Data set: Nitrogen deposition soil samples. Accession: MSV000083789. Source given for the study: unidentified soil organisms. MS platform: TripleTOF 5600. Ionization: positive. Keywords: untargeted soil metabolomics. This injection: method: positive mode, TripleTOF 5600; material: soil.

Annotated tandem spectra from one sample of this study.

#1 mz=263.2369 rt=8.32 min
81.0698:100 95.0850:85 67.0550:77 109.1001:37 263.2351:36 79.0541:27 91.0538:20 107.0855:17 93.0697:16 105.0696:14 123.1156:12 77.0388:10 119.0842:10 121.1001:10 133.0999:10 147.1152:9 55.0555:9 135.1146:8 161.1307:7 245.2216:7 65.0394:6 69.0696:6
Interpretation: Composition C18H31O+; not identified further. Class: Fatty Acyls. (p = 1.00).
Peaks: m/z 55.0555 C4H7+ | m/z 65.0394 C5H5+ | m/z 67.0550 C5H7+ | m/z 69.0696 C5H9+ | m/z 77.0388 C6H5+ | m/z 79.0541 C6H7+ | m/z 81.0698 C6H9+ | m/z 91.0538 C7H7+ | m/z 93.0697 C7H9+ | m/z 95.0850 C7H11+ | m/z 105.0696 C8H9+ | m/z 107.0855 C8H11+ | m/z 109.1001 C8H13+ | m/z 119.0842 C9H11+ | m/z 121.1001 C9H13+ | m/z 123.1156 C9H15+ | m/z 133.0999 C10H13+ | m/z 263.2351 precursor

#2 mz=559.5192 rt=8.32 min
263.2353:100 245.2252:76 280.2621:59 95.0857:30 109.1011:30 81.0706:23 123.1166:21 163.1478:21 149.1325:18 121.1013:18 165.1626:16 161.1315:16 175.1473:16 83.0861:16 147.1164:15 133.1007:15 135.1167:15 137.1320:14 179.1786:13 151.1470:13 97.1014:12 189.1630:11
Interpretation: Composition C36H67N2O2+; not identified further. (p = 0.97).
Peaks: m/z 81.0706 C6H9+ | m/z 83.0861 C6H11+ | m/z 95.0857 C7H11+ | m/z 97.1014 C7H13+ | m/z 109.1011 C8H13+ | m/z 121.1013 C9H13+ | m/z 123.1166 C9H15+ | m/z 133.1007 C10H13+ | m/z 135.1167 C10H15+ | m/z 137.1320 C10H17+ | m/z 147.1164 C11H15+ | m/z 149.1325 C11H17+ | m/z 151.1470 C11H19+ | m/z 161.1315 C12H17+ | m/z 163.1478 C12H19+ | m/z 165.1626 C12H21+ | m/z 175.1473 C13H19+ | m/z 179.1786 C13H23+ | m/z 189.1630 C14H21+ | m/z 245.2252 C18H29+ | m/z 263.2353 C18H31O+ | m/z 280.2621 C18H34NO+

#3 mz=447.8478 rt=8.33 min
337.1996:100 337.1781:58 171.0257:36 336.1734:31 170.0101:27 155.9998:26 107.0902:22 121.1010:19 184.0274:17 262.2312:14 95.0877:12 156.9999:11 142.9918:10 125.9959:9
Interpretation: Unassigned.

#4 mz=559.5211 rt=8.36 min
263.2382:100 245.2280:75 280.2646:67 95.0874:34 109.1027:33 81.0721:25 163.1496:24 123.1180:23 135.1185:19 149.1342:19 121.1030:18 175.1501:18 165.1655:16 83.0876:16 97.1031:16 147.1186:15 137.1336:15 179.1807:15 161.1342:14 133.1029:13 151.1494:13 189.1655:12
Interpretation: Composition C36H67N2O2+; not identified further. (p = 0.97).
Peaks: m/z 109.1027 C8H13+ | m/z 123.1180 C9H15+ | m/z 137.1336 C10H17+ | m/z 151.1494 C11H19+ | m/z 161.1342 C12H17+ | m/z 163.1496 C12H19+ | m/z 165.1655 C12H21+ | m/z 179.1807 C13H23+ | m/z 189.1655 C14H21+ | m/z 245.2280 C18H29+ | m/z 263.2382 C18H31O+ | m/z 280.2646 C18H34NO+

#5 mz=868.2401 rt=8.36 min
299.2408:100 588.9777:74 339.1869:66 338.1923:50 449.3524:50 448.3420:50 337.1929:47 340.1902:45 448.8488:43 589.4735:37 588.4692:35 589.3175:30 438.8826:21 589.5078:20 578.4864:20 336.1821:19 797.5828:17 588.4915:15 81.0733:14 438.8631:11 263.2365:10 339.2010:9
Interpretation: Not annotated.

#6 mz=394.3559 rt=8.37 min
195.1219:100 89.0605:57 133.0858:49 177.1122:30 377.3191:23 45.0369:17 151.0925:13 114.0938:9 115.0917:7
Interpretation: Likely formula C21H44O5 ([M+NH4]+, ion C21H48NO5+). Class: Organooxygen compounds. (p = 0.95).
Peaks: m/z 195.1219 C8H19O5+
Candidates for C21H44O5 [M+NH4]+, with the chance of each: 0.13 2-[2-[2-(2-tridecoxyethoxy)ethoxy]ethoxy]ethanol, CCCCCCCCCCCCCOCCOCCOCCOCCO | 0.06 2-[2-[2-(2-tridecan-7-yloxyethoxy)ethoxy]ethoxy]ethanol, CCCCCCC(CCCCCC)OCCOCCOCCOCCO | 0.04 CCCCCCCCCCCC(C)OCCOCCOCCOCCO (in silico) | 0.77 not listed

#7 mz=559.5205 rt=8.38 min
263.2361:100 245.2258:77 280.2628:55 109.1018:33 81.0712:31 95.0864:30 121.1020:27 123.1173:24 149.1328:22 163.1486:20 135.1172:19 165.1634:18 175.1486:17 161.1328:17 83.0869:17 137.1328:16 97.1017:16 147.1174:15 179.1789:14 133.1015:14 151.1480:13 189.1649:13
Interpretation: Composition C36H67N2O2+; not identified further. (p = 0.97).
Peaks: m/z 81.0712 C6H9+ | m/z 83.0869 C6H11+ | m/z 95.0864 C7H11+ | m/z 97.1017 C7H13+ | m/z 109.1018 C8H13+ | m/z 121.1020 C9H13+ | m/z 123.1173 C9H15+ | m/z 133.1015 C10H13+ | m/z 135.1172 C10H15+ | m/z 137.1328 C10H17+ | m/z 147.1174 C11H15+ | m/z 149.1328 C11H17+ | m/z 151.1480 C11H19+ | m/z 161.1328 C12H17+ | m/z 163.1486 C12H19+ | m/z 165.1634 C12H21+ | m/z 175.1486 C13H19+ | m/z 179.1789 C13H23+ | m/z 189.1649 C14H21+ | m/z 245.2258 C18H29+ | m/z 263.2361 C18H31O+ | m/z 280.2628 C18H34NO+

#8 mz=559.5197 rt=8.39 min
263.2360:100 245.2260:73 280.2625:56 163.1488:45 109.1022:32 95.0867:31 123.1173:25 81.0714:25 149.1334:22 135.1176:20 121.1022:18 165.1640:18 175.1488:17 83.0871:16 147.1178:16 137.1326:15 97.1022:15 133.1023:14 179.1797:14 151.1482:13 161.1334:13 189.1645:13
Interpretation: Composition C36H67N2O2+; not identified further. (p = 0.97).
Peaks: m/z 81.0714 C6H9+ | m/z 83.0871 C6H11+ | m/z 95.0867 C7H11+ | m/z 97.1022 C7H13+ | m/z 109.1022 C8H13+ | m/z 121.1022 C9H13+ | m/z 123.1173 C9H15+ | m/z 133.1023 C10H13+ | m/z 135.1176 C10H15+ | m/z 137.1326 C10H17+ | m/z 147.1178 C11H15+ | m/z 149.1334 C11H17+ | m/z 151.1482 C11H19+ | m/z 161.1334 C12H17+ | m/z 163.1488 C12H19+ | m/z 165.1640 C12H21+ | m/z 175.1488 C13H19+ | m/z 179.1797 C13H23+ | m/z 189.1645 C14H21+ | m/z 245.2260 C18H29+ | m/z 263.2360 C18H31O+ | m/z 280.2625 C18H34NO+

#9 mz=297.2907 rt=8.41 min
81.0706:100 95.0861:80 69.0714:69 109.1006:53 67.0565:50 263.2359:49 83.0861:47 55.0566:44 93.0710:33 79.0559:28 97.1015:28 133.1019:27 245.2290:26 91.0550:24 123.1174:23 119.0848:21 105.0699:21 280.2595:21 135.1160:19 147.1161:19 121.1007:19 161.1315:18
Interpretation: Composition C18H37N2O+; not identified further. Another ion of the same compound would help confirm this. (p = 0.98).
Peaks: m/z 69.0714 C5H9+ | m/z 81.0706 C6H9+ | m/z 83.0861 C6H11+ | m/z 91.0550 C7H7+ | m/z 93.0710 C7H9+ | m/z 95.0861 C7H11+ | m/z 97.1015 C7H13+ | m/z 105.0699 C8H9+ | m/z 109.1006 C8H13+ | m/z 119.0848 C9H11+ | m/z 121.1007 C9H13+ | m/z 123.1174 C9H15+ | m/z 133.1019 C10H13+ | m/z 135.1160 C10H15+ | m/z 147.1161 C11H15+ | m/z 161.1315 C12H17+

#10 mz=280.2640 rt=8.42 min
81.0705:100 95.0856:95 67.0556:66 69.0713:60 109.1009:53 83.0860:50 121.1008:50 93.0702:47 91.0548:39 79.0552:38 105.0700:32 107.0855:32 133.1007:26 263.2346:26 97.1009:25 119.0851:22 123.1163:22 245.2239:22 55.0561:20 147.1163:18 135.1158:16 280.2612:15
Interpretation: Composition C18H34NO+; not identified further. Class: Fatty Acyls. (p = 1.00).
Peaks: m/z 67.0556 C5H7+ | m/z 69.0713 C5H9+ | m/z 79.0552 C6H7+ | m/z 81.0705 C6H9+ | m/z 83.0860 C6H11+ | m/z 91.0548 C7H7+ | m/z 93.0702 C7H9+ | m/z 95.0856 C7H11+ | m/z 97.1009 C7H13+ | m/z 105.0700 C8H9+ | m/z 107.0855 C8H11+ | m/z 109.1009 C8H13+ | m/z 119.0851 C9H11+ | m/z 121.1008 C9H13+ | m/z 123.1163 C9H15+ | m/z 133.1007 C10H13+ | m/z 135.1158 C10H15+ | m/z 147.1163 C11H15+ | m/z 263.2346 C18H31O+ loss of NH3 | m/z 280.2612 precursor

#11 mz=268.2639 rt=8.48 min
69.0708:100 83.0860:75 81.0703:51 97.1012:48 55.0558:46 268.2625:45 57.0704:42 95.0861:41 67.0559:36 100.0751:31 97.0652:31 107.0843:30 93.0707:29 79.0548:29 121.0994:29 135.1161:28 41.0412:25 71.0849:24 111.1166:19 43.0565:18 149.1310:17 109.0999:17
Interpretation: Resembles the [M+H]+ spectrum of FA 18:1 amide (m/z 282.2791); the precursor differs by -CH2. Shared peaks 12, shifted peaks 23. Ion C17H34NO+, neutral C17H33NO. Probably one CH2 fewer (demethylated form or lower homolog); the site is not known. The scaffold is a hypothesis.
Peaks: m/z 55.0558 C4H7+ | m/z 57.0704 C4H9+ | m/z 67.0559 C5H7+ | m/z 69.0708 C5H9+ | m/z 71.0849 C5H11+ | m/z 79.0548 C6H7+ | m/z 81.0703 C6H9+ | m/z 83.0860 C6H11+ | m/z 93.0707 C7H9+ | m/z 95.0861 C7H11+ | m/z 97.0652 C6H9O+ | m/z 97.1012 C7H13+ | m/z 100.0751 C5H10NO+ | m/z 107.0843 C8H11+ | m/z 109.0999 C8H13+ | m/z 111.1166 C8H15+ | m/z 135.1161 C10H15+ | m/z 268.2625 precursor

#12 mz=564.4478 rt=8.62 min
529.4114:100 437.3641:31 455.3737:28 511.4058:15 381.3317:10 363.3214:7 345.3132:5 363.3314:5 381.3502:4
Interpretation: Likely formula C30H58O8 ([M+NH4]+, ion C30H62NO8+). Class: Glycerolipids. (p = 0.99).
Peaks: m/z 437.3641 C27H49O4+ | m/z 455.3737 C27H51O5+ | m/z 529.4114 C30H57O7+ loss of H2O + NH3
Candidates for C30H58O8 [M+NH4]+, with the chance of each: 0.49 bis(2,3-dihydroxypropyl) tetracosanedioate, O=C(CCCCCCCCCCCCCCCCCCCCCCC(=O)OCC(O)CO)OCC(O)CO | 0.03 O=C(CCCCCCCCCCCCCCCCCCCCCCC(=O)OC(CO)CO)OC(CO)CO (in silico) | 0.48 not listed
